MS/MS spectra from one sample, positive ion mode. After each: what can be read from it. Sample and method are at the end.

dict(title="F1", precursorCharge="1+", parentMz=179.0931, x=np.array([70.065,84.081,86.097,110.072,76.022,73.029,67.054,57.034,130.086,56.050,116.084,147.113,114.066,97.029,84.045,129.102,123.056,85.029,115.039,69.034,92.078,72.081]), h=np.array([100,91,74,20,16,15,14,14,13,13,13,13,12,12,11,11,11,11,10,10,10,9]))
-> Ion formula C8H11N4O+; adduct and structure open. This ion alone may not settle the call. Retention time: 1.1 min.
Annotated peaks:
  123.056 = C6H7N2O+ (loss of C2H4N2)
  114.066 = C4H8N3O+ (loss of C4H3N)
  110.072 = C5H8N3+ (loss of C3H3NO)
  84.081 = C5H10N+ (loss of C3HN3O)
  84.045 = C4H6NO+ (loss of C4H5N3)
  70.065 = C4H8N+
  69.034 = C4H5O+
  67.054 = C5H7+
  57.034 = C3H5O+
  56.050 = C3H6N+

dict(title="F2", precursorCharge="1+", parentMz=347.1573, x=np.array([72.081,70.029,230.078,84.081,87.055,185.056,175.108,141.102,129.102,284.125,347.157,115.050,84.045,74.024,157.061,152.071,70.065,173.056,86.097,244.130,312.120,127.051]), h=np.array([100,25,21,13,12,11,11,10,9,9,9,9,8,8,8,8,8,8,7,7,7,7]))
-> Likely formula C13H22N4O7 ([M+H]+, ion C13H23N4O7+). Retention time: 1.1 min.
Annotated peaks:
  347.157 = precursor
  312.120 = C13H18N3O6+ (loss of H2O + NH3)
  284.125 = C12H18N3O5+ (loss of CH5NO2)
  244.130 = C10H18N3O4+
  230.078 = C8H12N3O5+
  185.056 = C7H9N2O4+
  175.108 = C7H15N2O3+
  173.056 = C6H9N2O4+
  157.061 = C6H9N2O3+
  152.071 = C8H10NO2+
  141.102 = C7H13N2O+
  129.102 = C6H13N2O+
  127.051 = C5H7N2O2+
  115.050 = C4H7N2O2+
  87.055 = C3H7N2O+
  86.097 = C5H12N+
  84.081 = C5H10N+
  84.045 = C4H6NO+
  74.024 = C2H4NO2+
  72.081 = C4H10N+
  70.065 = C4H8N+
  70.029 = C3H4NO+

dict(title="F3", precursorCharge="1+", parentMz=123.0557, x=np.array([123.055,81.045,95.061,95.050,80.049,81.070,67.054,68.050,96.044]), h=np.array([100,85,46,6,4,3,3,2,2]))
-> Ion formula C6H7N2O+; adduct and structure open. Class: Azoles. Retention time: 1.1 min.
Annotated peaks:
  123.055 = precursor
  95.061 = C5H7N2+ (loss of CO)
  81.045 = C4H5N2+ (loss of C2H2O)
  80.049 = C5H6N+ (loss of HNCO)

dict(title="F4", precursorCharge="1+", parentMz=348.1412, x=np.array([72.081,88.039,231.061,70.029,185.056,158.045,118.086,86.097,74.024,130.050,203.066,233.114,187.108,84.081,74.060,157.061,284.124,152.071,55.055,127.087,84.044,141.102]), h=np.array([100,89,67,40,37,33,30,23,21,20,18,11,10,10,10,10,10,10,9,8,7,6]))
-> Likely formula C13H21N3O8 ([M+H]+, ion C13H22N3O8+). Retention time: 1.1 min.
Structure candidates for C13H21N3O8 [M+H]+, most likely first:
  Asp-Asp-Val, CC(C)C(NC(=O)C(CC(=O)O)NC(=O)C(N)CC(=O)O)C(=O)O, p=0.47
  none of these, p=0.53
Annotated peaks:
  284.124 = C12H18N3O5+ (loss of CH2O2 + H2O)
  233.114 = C9H17N2O5+
  231.061 = C8H11N2O6+
  203.066 = C7H11N2O5+
  187.108 = C8H15N2O3+
  185.056 = C7H9N2O4+
  158.045 = C6H8NO4+
  157.061 = C6H9N2O3+
  152.071 = C8H10NO2+
  141.102 = C7H13N2O+
  130.050 = C5H8NO3+
  127.087 = C6H11N2O+
  118.086 = C5H12NO2+
  88.039 = C3H6NO2+
  86.097 = C5H12N+
  84.081 = C5H10N+
  84.044 = C4H6NO+
  74.060 = C3H8NO+
  74.024 = C2H4NO2+
  72.081 = C4H10N+
  70.029 = C3H4NO+
  55.055 = C4H7+

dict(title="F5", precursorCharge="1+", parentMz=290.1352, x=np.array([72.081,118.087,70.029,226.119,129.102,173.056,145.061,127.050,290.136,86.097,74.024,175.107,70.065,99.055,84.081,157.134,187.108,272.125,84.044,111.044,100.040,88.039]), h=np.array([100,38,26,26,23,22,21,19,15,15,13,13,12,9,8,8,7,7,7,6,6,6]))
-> Likely formula C11H19N3O6 ([M+H]+, ion C11H20N3O6+). Retention time: 1.1 min.
Structure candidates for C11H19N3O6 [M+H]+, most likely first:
  Asp-Gly-Val, CC(C)C(NC(=O)CNC(=O)C(N)CC(=O)O)C(=O)O, p=0.14
  CC(C)C(NC(=O)CNC(=O)CC(N)C(=O)O)C(=O)O (in silico), p=0.04
  none of these, p=0.82
Annotated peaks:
  290.136 = precursor
  272.125 = C11H18N3O5+ (loss of H2O)
  226.119 = C10H16N3O3+ (loss of CH2O2 + H2O)
  187.108 = C8H15N2O3+
  175.107 = C7H15N2O3+
  173.056 = C6H9N2O4+
  157.134 = C8H17N2O+
  145.061 = C5H9N2O3+
  129.102 = C6H13N2O+
  127.050 = C5H7N2O2+
  118.087 = C5H12NO2+
  111.044 = C6H7O2+
  100.040 = C4H6NO2+
  99.055 = C4H7N2O+
  88.039 = C3H6NO2+
  86.097 = C5H12N+
  84.081 = C5H10N+
  84.044 = C4H6NO+
  74.024 = C2H4NO2+
  72.081 = C4H10N+
  70.065 = C4H8N+
  70.029 = C3H4NO+

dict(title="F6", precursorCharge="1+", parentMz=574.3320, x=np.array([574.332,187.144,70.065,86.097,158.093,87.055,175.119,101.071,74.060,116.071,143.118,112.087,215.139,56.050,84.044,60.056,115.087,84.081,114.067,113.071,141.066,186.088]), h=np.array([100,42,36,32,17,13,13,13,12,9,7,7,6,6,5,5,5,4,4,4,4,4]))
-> Likely formula C23H43N9O8 ([M+H]+, ion C23H44N9O8+). Class: Polypeptides. Retention time: 1.1 min.
Structure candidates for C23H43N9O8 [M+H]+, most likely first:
  CC(C)CC(NC(=O)C(N)C(C)O)C(=O)NC(CC(N)=O)C(=O)NC(C)C(=O)NC(CCCNC(=N)N)C(=O)O (in silico), p=0.13
  none of these, p=0.87
Annotated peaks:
  574.332 = precursor
  215.139 = C10H19N2O3+
  187.144 = C9H19N2O2+
  186.088 = C7H12N3O3+
  175.119 = C6H15N4O2+
  158.093 = C6H12N3O2+
  143.118 = C7H15N2O+
  141.066 = C6H9N2O2+
  116.071 = C5H10NO2+
  115.087 = C5H11N2O+
  114.067 = C4H8N3O+
  113.071 = C5H9N2O+
  112.087 = C5H10N3+
  101.071 = C4H9N2O+
  87.055 = C3H7N2O+
  86.097 = C5H12N+
  84.081 = C5H10N+
  84.044 = C4H6NO+
  74.060 = C3H8NO+
  70.065 = C4H8N+
  56.050 = C3H6N+

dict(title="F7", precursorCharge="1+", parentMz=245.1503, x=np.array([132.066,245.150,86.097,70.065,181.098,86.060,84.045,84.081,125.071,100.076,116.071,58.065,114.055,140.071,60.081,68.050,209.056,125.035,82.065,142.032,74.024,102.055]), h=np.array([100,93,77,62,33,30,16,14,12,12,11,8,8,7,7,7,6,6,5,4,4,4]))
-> Likely formula C11H20N2O4 ([M+H]+, ion C11H21N2O4+). Class: Carboxylic acids and derivatives. Retention time: 1.1 min.
Structure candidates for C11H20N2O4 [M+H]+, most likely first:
  isoleucyl-hydroxyproline, CCC(C)C(N)C(=O)N1CC(O)CC1C(=O)O, p=0.10
  CC(C)CC(N)C(=O)N1CC(O)CC1C(=O)O, p=0.09
  none of these, p=0.81
Annotated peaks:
  245.150 = precursor
  181.098 = C9H13N2O2+ (loss of C2H8O2)
  140.071 = C7H10NO2+
  132.066 = C5H10NO3+
  125.071 = C6H9N2O+
  125.035 = C5H5N2O2+
  116.071 = C5H10NO2+
  114.055 = C5H8NO2+
  102.055 = C4H8NO2+
  100.076 = C5H10NO+
  86.097 = C5H12N+
  86.060 = C4H8NO+
  84.081 = C5H10N+
  84.045 = C4H6NO+
  82.065 = C5H8N+
  74.024 = C2H4NO2+
  70.065 = C4H8N+
  68.050 = C4H6N+
  60.081 = C3H10N+
  58.065 = C3H8N+

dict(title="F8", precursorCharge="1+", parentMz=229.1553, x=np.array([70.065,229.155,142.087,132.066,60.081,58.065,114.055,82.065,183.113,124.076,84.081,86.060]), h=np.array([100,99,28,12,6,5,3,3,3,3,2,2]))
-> Ion formula C11H21N2O3+; adduct and structure open. Class: Carboxylic acids and derivatives. Retention time: 1.1 min.
Structure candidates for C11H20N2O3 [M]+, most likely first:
  Tmap, CC(C(=O)N1CCCC1C(=O)[O-])[N+](C)(C)C, p=0.30
  none of these, p=0.70
Annotated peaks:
  229.155 = precursor
  142.087 = C7H12NO2+ (loss of C4H9NO)
  132.066 = C5H10NO3+ (loss of C6H11N)
  70.065 = C4H8N+
  60.081 = C3H10N+
  58.065 = C3H8N+

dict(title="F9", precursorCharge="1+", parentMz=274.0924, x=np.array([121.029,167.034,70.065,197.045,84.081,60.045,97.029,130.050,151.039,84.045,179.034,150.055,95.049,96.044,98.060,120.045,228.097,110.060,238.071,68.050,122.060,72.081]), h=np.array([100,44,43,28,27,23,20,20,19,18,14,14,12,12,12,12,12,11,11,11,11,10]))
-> Ion formula C11H16NO7+; adduct and structure open. Retention time: 1.2 min.
Annotated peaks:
  238.071 = C11H12NO5+ (loss of 2 H2O)
  197.045 = C9H9O5+ (loss of C2H7NO2)
  179.034 = C9H7O4+ (loss of C2H9NO3)
  167.034 = C8H7O4+
  151.039 = C8H7O3+
  150.055 = C8H8NO2+
  130.050 = C5H8NO3+
  122.060 = C7H8NO+
  121.029 = C7H5O2+
  120.045 = C7H6NO+
  110.060 = C6H8NO+
  98.060 = C5H8NO+
  97.029 = C5H5O2+
  96.044 = C5H6NO+
  95.049 = C6H7O+
  84.081 = C5H10N+
  84.045 = C4H6NO+
  72.081 = C4H10N+
  70.065 = C4H8N+
  68.050 = C4H6N+
  60.045 = C2H6NO+

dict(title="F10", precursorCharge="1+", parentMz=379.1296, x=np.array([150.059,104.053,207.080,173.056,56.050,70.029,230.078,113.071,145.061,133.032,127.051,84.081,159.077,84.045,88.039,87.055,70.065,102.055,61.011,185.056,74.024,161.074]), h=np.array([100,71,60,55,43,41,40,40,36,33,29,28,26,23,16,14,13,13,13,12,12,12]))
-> Likely formula C13H22N4O7S ([M+H]+, ion C13H23N4O7S+). Class: Polypeptides. Retention time: 1.2 min.
Annotated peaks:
  230.078 = C8H12N3O5+
  207.080 = C7H15N2O3S+
  185.056 = C7H9N2O4+
  173.056 = C6H9N2O4+
  161.074 = C6H13N2OS+
  159.077 = C6H11N2O3+
  150.059 = C5H12NO2S+
  145.061 = C5H9N2O3+
  133.032 = C5H9O2S+
  127.051 = C5H7N2O2+
  113.071 = C5H9N2O+
  104.053 = C4H10NS+
  102.055 = C4H8NO2+
  88.039 = C3H6NO2+
  87.055 = C3H7N2O+
  84.081 = C5H10N+
  84.045 = C4H6NO+
  74.024 = C2H4NO2+
  70.065 = C4H8N+
  70.029 = C3H4NO+
  61.011 = C2H5S+
  56.050 = C3H6N+

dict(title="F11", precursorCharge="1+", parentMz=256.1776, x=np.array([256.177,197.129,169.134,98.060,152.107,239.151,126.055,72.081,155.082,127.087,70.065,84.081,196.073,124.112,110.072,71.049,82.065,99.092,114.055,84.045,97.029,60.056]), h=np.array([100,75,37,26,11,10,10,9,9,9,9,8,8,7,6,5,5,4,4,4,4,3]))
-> Likely formula C11H21N5O2 ([M+H]+, ion C11H22N5O2+). Retention time: 1.2 min.
Structure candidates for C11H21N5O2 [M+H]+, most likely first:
  CC(C)C1NC(=O)C(CCCNC(=N)N)NC1=O (in silico), p=0.11
  none of these, p=0.89
Annotated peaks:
  256.177 = precursor
  239.151 = C11H19N4O2+ (loss of NH3)
  197.129 = C10H17N2O2+ (loss of CH5N3)
  169.134 = C9H17N2O+ (loss of C2H5N3O)
  155.082 = C7H11N2O2+
  152.107 = C9H14NO+
  127.087 = C6H11N2O+
  126.055 = C6H8NO2+
  124.112 = C8H14N+
  114.055 = C5H8NO2+
  110.072 = C5H8N3+
  99.092 = C5H11N2+
  98.060 = C5H8NO+
  97.029 = C5H5O2+
  84.081 = C5H10N+
  84.045 = C4H6NO+
  82.065 = C5H8N+
  72.081 = C4H10N+
  71.049 = C4H7O+
  70.065 = C4H8N+

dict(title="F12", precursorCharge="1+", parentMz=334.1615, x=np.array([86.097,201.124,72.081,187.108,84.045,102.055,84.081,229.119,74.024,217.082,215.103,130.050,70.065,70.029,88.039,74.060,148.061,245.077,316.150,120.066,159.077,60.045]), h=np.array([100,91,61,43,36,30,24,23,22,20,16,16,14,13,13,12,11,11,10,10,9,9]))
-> Likely formula C13H23N3O7 ([M+H]+, ion C13H24N3O7+). Retention time: 1.2 min.
Annotated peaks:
  316.150 = C13H22N3O6+ (loss of H2O)
  245.077 = C9H13N2O6+ (loss of C4H11NO)
  229.119 = C10H17N2O4+
  217.082 = C8H13N2O5+
  215.103 = C9H15N2O4+
  201.124 = C9H17N2O3+
  187.108 = C8H15N2O3+
  159.077 = C6H11N2O3+
  148.061 = C5H10NO4+
  130.050 = C5H8NO3+
  120.066 = C4H10NO3+
  102.055 = C4H8NO2+
  88.039 = C3H6NO2+
  86.097 = C5H12N+
  84.081 = C5H10N+
  84.045 = C4H6NO+
  74.060 = C3H8NO+
  74.024 = C2H4NO2+
  72.081 = C4H10N+
  70.065 = C4H8N+
  70.029 = C3H4NO+
  60.045 = C2H6NO+

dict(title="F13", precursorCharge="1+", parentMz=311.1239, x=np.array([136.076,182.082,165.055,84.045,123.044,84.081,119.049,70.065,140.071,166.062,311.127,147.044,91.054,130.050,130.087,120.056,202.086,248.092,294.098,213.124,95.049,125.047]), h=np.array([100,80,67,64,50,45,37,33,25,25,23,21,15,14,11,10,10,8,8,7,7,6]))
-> C14H18N2O6, [M+H]+: Glutamyltyrosine or an isomer (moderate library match). c1cc(CC(NC(=O)CCC(N)C(=O)O)C(=O)O)ccc1O. Belongs to Organic acids and derivatives / Carboxylic acids and derivatives. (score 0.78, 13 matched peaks). Retention time: 1.3 min.
Annotated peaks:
  311.127 = precursor
  294.098 = C14H16NO6+ (loss of NH3)
  248.092 = C13H14NO4+ (loss of CH5NO2)
  202.086 = C12H12NO2+
  182.082 = C9H12NO3+
  165.055 = C9H9O3+
  147.044 = C9H7O2+
  136.076 = C8H10NO+
  130.050 = C5H8NO3+
  123.044 = C7H7O2+
  119.049 = C8H7O+
  95.049 = C6H7O+
  91.054 = C7H7+
  84.045 = C4H6NO+

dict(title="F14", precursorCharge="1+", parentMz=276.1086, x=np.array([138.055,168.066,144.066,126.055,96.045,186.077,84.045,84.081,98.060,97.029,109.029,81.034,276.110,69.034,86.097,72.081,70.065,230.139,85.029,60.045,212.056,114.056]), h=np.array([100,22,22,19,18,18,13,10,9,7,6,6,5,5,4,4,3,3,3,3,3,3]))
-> Ion formula C11H18NO7+; adduct and structure open. Class: Organooxygen compounds. Retention time: 1.3 min.
Annotated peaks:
  276.110 = precursor
  186.077 = C8H12NO4+ (loss of C3H6O3)
  168.066 = C8H10NO3+
  144.066 = C6H10NO3+
  138.055 = C7H8NO2+
  126.055 = C6H8NO2+
  109.029 = C6H5O2+
  98.060 = C5H8NO+
  97.029 = C5H5O2+
  96.045 = C5H6NO+
  86.097 = C5H12N+
  84.081 = C5H10N+
  84.045 = C4H6NO+
  81.034 = C5H5O+
  69.034 = C4H5O+

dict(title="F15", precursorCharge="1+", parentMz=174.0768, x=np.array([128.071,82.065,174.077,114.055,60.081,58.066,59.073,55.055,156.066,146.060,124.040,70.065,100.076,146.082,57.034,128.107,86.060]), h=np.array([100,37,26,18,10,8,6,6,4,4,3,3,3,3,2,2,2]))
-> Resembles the [M+H]+ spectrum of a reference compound (CC(NC(CC(=O)O)C(=O)O)C(=O)O, m/z 206.0659); the precursor differs by -O2. (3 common, 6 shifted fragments) Formula C7H11NO4, [M+H]+. The scaffold is a hypothesis. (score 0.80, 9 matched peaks). Retention time: 1.4 min.
Annotated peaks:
  174.077 = precursor
  156.066 = C7H10NO3+ (loss of H2O)
  128.071 = C6H10NO2+ (loss of CH2O2)
  114.055 = C5H8NO2+ (loss of C2H4O2)
  100.076 = C5H10NO+ (loss of C2H2O3)
  86.060 = C4H8NO+ (loss of C3H4O3)
  82.065 = C5H8N+ (loss of C2H4O4)
  70.065 = C4H8N+

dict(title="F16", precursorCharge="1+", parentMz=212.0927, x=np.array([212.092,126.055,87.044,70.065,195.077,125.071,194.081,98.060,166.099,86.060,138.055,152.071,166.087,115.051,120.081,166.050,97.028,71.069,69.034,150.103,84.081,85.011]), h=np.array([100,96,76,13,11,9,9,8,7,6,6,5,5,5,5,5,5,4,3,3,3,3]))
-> Likely formula C10H13NO4 ([M+H]+, ion C10H14NO4+). Retention time: 1.4 min.
Annotated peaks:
  212.092 = precursor
  194.081 = C10H12NO3+ (loss of H2O)
  166.087 = C9H12NO2+ (loss of CH2O2)
  166.050 = C8H8NO3+ (loss of C2H6O)
  152.071 = C8H10NO2+ (loss of C2H4O2)
  138.055 = C7H8NO2+ (loss of C3H6O2)
  126.055 = C6H8NO2+ (loss of C4H6O2)
  120.081 = C8H10N+ (loss of C2H4O4)
  98.060 = C5H8NO+
  97.028 = C5H5O2+
  87.044 = C4H7O2+
  86.060 = C4H8NO+
  70.065 = C4H8N+

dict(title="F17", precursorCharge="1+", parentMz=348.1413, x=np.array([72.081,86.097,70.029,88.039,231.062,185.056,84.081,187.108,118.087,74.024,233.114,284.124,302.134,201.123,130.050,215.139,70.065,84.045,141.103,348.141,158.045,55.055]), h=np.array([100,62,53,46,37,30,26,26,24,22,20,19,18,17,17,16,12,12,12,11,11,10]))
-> Likely formula C13H21N3O8 ([M+H]+, ion C13H22N3O8+). Retention time: 1.6 min.
Structure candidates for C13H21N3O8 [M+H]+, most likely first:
  Asp-Asp-Val, CC(C)C(NC(=O)C(CC(=O)O)NC(=O)C(N)CC(=O)O)C(=O)O, p=0.47
  none of these, p=0.53
Annotated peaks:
  348.141 = precursor
  302.134 = C12H20N3O6+ (loss of CH2O2)
  284.124 = C12H18N3O5+ (loss of CH2O2 + H2O)
  233.114 = C9H17N2O5+
  231.062 = C8H11N2O6+
  215.139 = C10H19N2O3+
  201.123 = C9H17N2O3+
  187.108 = C8H15N2O3+
  185.056 = C7H9N2O4+
  158.045 = C6H8NO4+
  141.103 = C7H13N2O+
  130.050 = C5H8NO3+
  118.087 = C5H12NO2+
  88.039 = C3H6NO2+
  86.097 = C5H12N+
  84.081 = C5H10N+
  84.045 = C4H6NO+
  74.024 = C2H4NO2+
  72.081 = C4H10N+
  70.065 = C4H8N+
  70.029 = C3H4NO+
  55.055 = C4H7+

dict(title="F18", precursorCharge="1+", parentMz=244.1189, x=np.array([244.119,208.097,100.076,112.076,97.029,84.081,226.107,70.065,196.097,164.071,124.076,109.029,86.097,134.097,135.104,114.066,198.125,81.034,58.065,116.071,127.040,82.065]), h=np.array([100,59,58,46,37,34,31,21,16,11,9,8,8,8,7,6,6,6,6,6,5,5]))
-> Ion formula C11H18NO5+; adduct and structure open. Retention time: 1.7 min.
Annotated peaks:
  244.119 = precursor
  226.107 = C11H16NO4+ (loss of H2O)
  208.097 = C11H14NO3+ (loss of 2 H2O)
  196.097 = C10H14NO3+ (loss of CH4O2)
  164.071 = C9H10NO2+ (loss of C2H8O3)
  135.104 = C9H13N+•
  134.097 = C9H12N+
  127.040 = C6H7O3+
  124.076 = C7H10NO+
  116.071 = C5H10NO2+
  112.076 = C6H10NO+
  109.029 = C6H5O2+
  100.076 = C5H10NO+
  97.029 = C5H5O2+
  86.097 = C5H12N+
  84.081 = C5H10N+
  82.065 = C5H8N+
  81.034 = C5H5O+
  70.065 = C4H8N+
  58.065 = C3H8N+

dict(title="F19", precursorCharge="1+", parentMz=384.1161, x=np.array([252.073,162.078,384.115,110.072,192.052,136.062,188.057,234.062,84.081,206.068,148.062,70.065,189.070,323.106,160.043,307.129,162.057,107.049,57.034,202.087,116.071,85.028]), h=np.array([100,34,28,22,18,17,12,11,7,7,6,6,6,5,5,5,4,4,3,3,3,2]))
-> [M+H]+ of C14H17N5O8. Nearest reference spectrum S-N6-succinyladenosine, C(=O)(O)CC(Nc1ncnc2c1ncn2C1OC(CO)C(O)C1O)C(=O)O; the fit is partial, so an isomer is as likely. (Nucleosides, nucleotides, and analogues / Purine nucleosides). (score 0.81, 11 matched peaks). Retention time: 1.8 min.
Annotated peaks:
  384.115 = precursor
  252.073 = C9H10N5O4+
  206.068 = C8H8N5O2+
  192.052 = C7H6N5O2+
  188.057 = C8H6N5O+
  162.078 = C7H8N5+
  148.062 = C6H6N5+
  136.062 = C5H6N5+
  85.028 = C4H5O2+

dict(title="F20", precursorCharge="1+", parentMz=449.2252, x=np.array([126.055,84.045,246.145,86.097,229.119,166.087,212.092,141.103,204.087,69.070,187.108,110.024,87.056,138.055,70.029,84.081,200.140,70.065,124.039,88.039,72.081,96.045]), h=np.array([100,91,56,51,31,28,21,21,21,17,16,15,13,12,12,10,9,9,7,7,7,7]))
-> Likely formula C18H32N4O9 ([M+H]+, ion C18H33N4O9+). Retention time: 1.8 min.
Structure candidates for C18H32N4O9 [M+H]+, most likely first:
  CCC(C)C(NC(=O)C(N)CC(=O)NC1OC(CO)C(O)C(O)C1NC(C)=O)C(=O)O (in silico), p=0.09
  CC(=O)NC1C(NC(=O)CC(N)C(=O)NC(CC(C)C)C(=O)O)OC(CO)C(O)C1O (in silico), p=0.03
  none of these, p=0.88
Annotated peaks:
  246.145 = C10H20N3O4+
  229.119 = C10H17N2O4+
  212.092 = C10H14NO4+
  204.087 = C8H14NO5+
  200.140 = C9H18N3O2+
  187.108 = C8H15N2O3+
  166.087 = C9H12NO2+
  141.103 = C7H13N2O+
  138.055 = C7H8NO2+
  126.055 = C6H8NO2+
  124.039 = C6H6NO2+
  110.024 = C5H4NO2+
  96.045 = C5H6NO+
  88.039 = C3H6NO2+
  87.056 = C3H7N2O+
  86.097 = C5H12N+
  84.081 = C5H10N+
  84.045 = C4H6NO+
  72.081 = C4H10N+
  70.065 = C4H8N+
  70.029 = C3H4NO+
  69.070 = C5H9+

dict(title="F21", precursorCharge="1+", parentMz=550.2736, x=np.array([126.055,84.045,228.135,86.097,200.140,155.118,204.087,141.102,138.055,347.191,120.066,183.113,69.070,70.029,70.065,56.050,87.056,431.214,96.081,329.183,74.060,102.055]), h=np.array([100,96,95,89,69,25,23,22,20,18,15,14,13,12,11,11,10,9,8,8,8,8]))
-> Likely formula C22H39N5O11 ([M+H]+, ion C22H40N5O11+). Retention time: 1.8 min.
Structure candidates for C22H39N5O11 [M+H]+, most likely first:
  CCC(C)C(NC(=O)C(N)CC(=O)NC1OC(CO)C(O)C(O)C1NC(C)=O)C(=O)NC(C(=O)O)C(C)O (in silico), p=0.08
  CCC(C)C(NC(=O)C(N)CC(N)=O)C(=O)NC(C(=O)O)C(C)OC1OC(CO)C(O)C(O)C1NC(C)=O (in silico), p=0.03
  none of these, p=0.89
Annotated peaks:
  431.214 = C18H31N4O8+
  347.191 = C14H27N4O6+
  228.135 = C10H18N3O3+
  204.087 = C8H14NO5+
  200.140 = C9H18N3O2+
  183.113 = C9H15N2O2+
  155.118 = C8H15N2O+
  141.102 = C7H13N2O+
  138.055 = C7H8NO2+
  126.055 = C6H8NO2+
  120.066 = C4H10NO3+
  102.055 = C4H8NO2+
  96.081 = C6H10N+
  87.056 = C3H7N2O+
  86.097 = C5H12N+
  84.045 = C4H6NO+
  74.060 = C3H8NO+
  70.065 = C4H8N+
  70.029 = C3H4NO+
  69.070 = C5H9+
  56.050 = C3H6N+

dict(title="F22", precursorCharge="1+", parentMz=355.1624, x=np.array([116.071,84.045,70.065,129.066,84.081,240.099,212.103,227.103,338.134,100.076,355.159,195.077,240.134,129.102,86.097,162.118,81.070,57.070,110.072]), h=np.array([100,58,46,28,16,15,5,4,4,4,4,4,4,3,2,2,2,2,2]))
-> Likely formula C15H22N4O6 ([M+H]+, ion C15H23N4O6+). Class: Polypeptides. Retention time: 2.0 min.
Structure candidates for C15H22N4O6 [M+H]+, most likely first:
  NC(=O)CCC(NC(=O)C1CCC(=O)N1)C(=O)N1CCCC1C(=O)O (in silico), p=0.22
  none of these, p=0.78
Annotated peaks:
  355.159 = precursor
  240.099 = C10H14N3O4+
  227.103 = C10H15N2O4+
  212.103 = C9H14N3O3+
  129.066 = C5H9N2O2+
  116.071 = C5H10NO2+
  84.081 = C5H10N+
  84.045 = C4H6NO+
  70.065 = C4H8N+

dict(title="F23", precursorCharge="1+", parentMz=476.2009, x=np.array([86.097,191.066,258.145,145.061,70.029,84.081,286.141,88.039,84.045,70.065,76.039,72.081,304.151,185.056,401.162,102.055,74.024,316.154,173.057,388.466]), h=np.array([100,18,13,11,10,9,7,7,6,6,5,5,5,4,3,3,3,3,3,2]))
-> Likely formula C18H29N5O10 ([M+H]+, ion C18H30N5O10+). Class: Polypeptides. Retention time: 2.0 min.
Annotated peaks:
  304.151 = C12H22N3O6+
  286.141 = C12H20N3O5+
  258.145 = C11H20N3O4+
  191.066 = C6H11N2O5+
  145.061 = C5H9N2O3+
  88.039 = C3H6NO2+
  86.097 = C5H12N+
  84.081 = C5H10N+
  84.045 = C4H6NO+
  76.039 = C2H6NO2+
  72.081 = C4H10N+
  70.065 = C4H8N+
  70.029 = C3H4NO+

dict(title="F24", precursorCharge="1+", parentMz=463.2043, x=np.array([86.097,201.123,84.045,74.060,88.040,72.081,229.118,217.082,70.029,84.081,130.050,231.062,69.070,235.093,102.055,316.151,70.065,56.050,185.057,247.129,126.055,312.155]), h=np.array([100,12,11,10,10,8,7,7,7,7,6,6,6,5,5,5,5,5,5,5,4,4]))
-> Likely formula C18H30N4O10 ([M+H]+, ion C18H31N4O10+). Class: Polypeptides. Retention time: 2.3 min.
Structure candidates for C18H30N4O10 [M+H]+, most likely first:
  Asp-Leu-Thr-Asp, CC(C)CC(NC(=O)C(N)CC(=O)O)C(=O)NC(C(=O)NC(CC(=O)O)C(=O)O)C(C)O, p=0.12
  CC(C)CC(N)C(=O)NC(CC(=O)O)C(=O)NC(C(=O)NC(CC(=O)O)C(=O)O)C(C)O (in silico), p=0.09
  none of these, p=0.79
Annotated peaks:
  316.151 = C13H22N3O6+
  247.129 = C10H19N2O5+
  235.093 = C8H15N2O6+
  231.062 = C8H11N2O6+
  229.118 = C10H17N2O4+
  217.082 = C8H13N2O5+
  201.123 = C9H17N2O3+
  130.050 = C5H8NO3+
  126.055 = C6H8NO2+
  102.055 = C4H8NO2+
  88.040 = C3H6NO2+
  86.097 = C5H12N+
  84.081 = C5H10N+
  84.045 = C4H6NO+
  74.060 = C3H8NO+
  72.081 = C4H10N+
  70.065 = C4H8N+
  70.029 = C3H4NO+
  69.070 = C5H9+
  56.050 = C3H6N+

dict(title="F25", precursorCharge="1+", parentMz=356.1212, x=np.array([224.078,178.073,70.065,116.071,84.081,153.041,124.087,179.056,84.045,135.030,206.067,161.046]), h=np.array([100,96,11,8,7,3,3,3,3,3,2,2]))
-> Likely formula C13H17N5O7 ([M+H]+, ion C13H18N5O7+). Class: Purine nucleosides. Retention time: 2.3 min.
Structure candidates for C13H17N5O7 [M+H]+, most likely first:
  CC(Nc1nc(O)c2ncn(C3OC(CO)C(O)C3O)c2n1)C(=O)O, p=0.39
  CC(C(=O)O)C12N=CN(C3OC(CO)C(O)C3O)C1=NC(=N)NC2=O, p=0.04
  none of these, p=0.57
Annotated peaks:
  224.078 = C8H10N5O3+
  178.073 = C7H8N5O+
  116.071 = C5H10NO2+
  84.081 = C5H10N+
  70.065 = C4H8N+

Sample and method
Source: Mus musculus
Acquired on: Q Exactive
Sample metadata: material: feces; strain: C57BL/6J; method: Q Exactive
Title: Hyperglycemic Gut Antibiotic Resilience
Repository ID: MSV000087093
